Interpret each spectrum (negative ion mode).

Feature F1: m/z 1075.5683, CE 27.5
strong (>30%): 1075.569 [C53H87O22- precursor]
medium (5-30%): 929.511 [C47H77O18-] 113.024 [C5H5O3-] 101.024 [C4H5O3-] 89.024 [C3H5O3-] 85.029 [C4H5O2-]
weak (<5%): 767.459 [C41H67O13-] 161.046 [C6H9O5-] 143.035 [C6H7O4-] 131.035 [C5H7O4-] 119.035 [C4H7O4-] 99.009 [C4H3O3-] 87.009 [C3H3O3-] 83.014 [C4H3O2-]
Annotation: Ion C53H87O22-, likely [M-H]- of C53H88O22; structure open. Class: Prenol lipids.

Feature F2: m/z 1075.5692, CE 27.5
strong (>30%): 1075.565 [C53H87O22- precursor]
medium (5-30%): 929.510 [C47H77O18-] 113.024 [C5H5O3-] 101.024 [C4H5O3-] 89.024 [C3H5O3-] 85.029 [C4H5O2-]
weak (<5%): 943.483 161.045 [C6H9O5-] 143.035 [C6H7O4-] 131.035 [C5H7O4-] 119.035 [C4H7O4-] 95.014 [C5H3O2-] 87.009 [C3H3O3-] 83.014 [C4H3O2-]
Annotation: Ion C53H87O22-, likely [M-H]- of C53H88O22; structure open. Class: Prenol lipids.

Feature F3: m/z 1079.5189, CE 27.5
strong (>30%): 1079.520 [C52H84ClO21- precursor] 1043.543 [C52H83O21- loss of HCl]
medium (5-30%): 911.503 [C47H75O17-] 749.456 [C34H69O17-] 161.046 [C6H9O5-] 131.035 [C5H7O4-] 113.024 [C5H5O3-] 101.024 [C4H5O3-] 89.024 [C3H5O3-] 85.029 [C4H5O2-]
weak (<5%): 125.024 119.035 95.014 83.014
Annotation: Ion C52H84ClO21-, likely [M+Cl]- of C52H84O21; structure open. Class: Prenol lipids.
Structure candidates for C52H84O21 [M+Cl]-, most likely first: Jujuboside B, CC(C)=CC1CC(C)(O)C2C3CCC4C5(C)CCC(OC6OCC(O)C(OC7OC(CO)C(O)C(O)C7OC7OCC(O)C(O)C7O)C6OC6OC(C)C(O)C(O)C6O)C(C)(C)C5CCC4(C)C34COC2(C4)O1, p=0.17; CC1OC(OC2C(O)C(CO)OC(OC3COC(OC4CCC5(C)C(CCC6(C)C5CCC57OCC8(CCC(C)(C=O)CC85)C(O)CC67C)C4(C)C)C(O)C3O)C2OC2OCC(O)C(O)C2O)C(O)C(O)C1O, p=0.15; none of these, p=0.68

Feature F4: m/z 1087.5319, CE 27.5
strong (>30%): 1087.532 [C53H83O23- precursor]
medium (5-30%): 941.475 [C47H73O19-] 113.024 [C5H5O3-] 101.024 [C4H5O3-] 85.030 [C4H5O2-]
weak (<5%): 779.424 [C41H63O14-] 617.369 [C35H53O9-] 485.327 [C30H45O5-] 161.046 [C6H9O5-] 131.035 [C5H7O4-] 119.035 [C4H7O4-] 89.024 [C3H5O3-] 87.009 [C3H3O3-] 83.014 [C4H3O2-]
Annotation: Ion C53H83O23-, likely [M-H]- of C53H84O23; structure open.

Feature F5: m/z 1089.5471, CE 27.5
strong (>30%): 1089.547 [C53H85O23- precursor]
medium (5-30%): 943.489 [C47H75O19-] 601.374 [C35H53O8-] 113.024 [C5H5O3-] 101.024 [C4H5O3-] 85.029 [C4H5O2-]
weak (<5%): 469.333 [C30H45O4-] 161.045 [C6H9O5-] 131.035 [C5H7O4-] 119.035 [C4H7O4-] 99.009 [C4H3O3-] 89.024 [C3H5O3-] 87.009 [C3H3O3-] 83.014 [C4H3O2-]
Annotation: Ion C53H85O23-, likely [M-H]- of C53H86O23; structure open. Class: Prenol lipids.

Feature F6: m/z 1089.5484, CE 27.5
strong (>30%): 1089.548 [C53H85O23- precursor]
medium (5-30%): 943.488 [C47H75O19-] 113.024 [C5H5O3-] 101.024 [C4H5O3-] 85.029 [C4H5O2-]
weak (<5%): 781.436 [C41H65O14-] 619.385 [C35H55O9-] 161.045 [C6H9O5-] 131.035 [C5H7O4-] 119.035 [C4H7O4-] 95.014 [C5H3O2-] 89.024 [C3H5O3-] 87.009 [C3H3O3-] 83.014 [C4H3O2-]
Annotation: Ion C53H85O23-, likely [M-H]- of C53H86O23; structure open. Class: Prenol lipids.

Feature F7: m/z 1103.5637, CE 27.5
strong (>30%): 1043.544 [C52H83O21- loss of C2H4O2]
medium (5-30%): 911.498 [C47H75O17-] 113.024 [C5H5O3-] 101.024 [C4H5O3-] 89.024 [C3H5O3-] 85.029 [C4H5O2-]
weak (<5%): 749.448 161.045 131.035 125.025
Annotation: Ion C54H87O23-, likely [M+CH3COO]- of C52H84O21; structure open.

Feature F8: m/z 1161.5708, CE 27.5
strong (>30%): 1161.569 [C56H89O25- precursor] 1117.579 [C55H89O23- loss of CO2]
medium (5-30%): 971.523 [C49H79O19-] 113.024 [C5H5O3-] 101.024 [C4H5O3-] 89.024 [C3H5O3-] 85.029 [C4H5O2-]
weak (<5%): 809.466 161.045 131.035 [C5H7O4-] 119.035 95.014 87.009 83.014
Annotation: Composition C56H89O25-; not identified further.

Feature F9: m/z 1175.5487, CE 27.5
strong (>30%): 1131.559 [C55H87O24- loss of CO2] 1089.548 [C53H85O23- loss of C3H2O3]
medium (5-30%): 1071.538 [C53H83O22-] 943.489 [C47H75O19-] 113.024 [C5H5O3-] 101.024 [C4H5O3-] 85.029 [C4H5O2-]
weak (<5%): 985.496 781.438 [C41H65O14-] 619.380 161.046 131.035 89.025 87.009
Annotation: Ion C56H87O26-, likely [M-H]- of C56H88O26; structure open. Class: Prenol lipids.

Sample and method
Species named by the depositors: Ardisia japonica
Mass spectrometer: Q Exactive
Study: Reference metabolome of Ardisia japonica, several tissues, redundant spectra removed
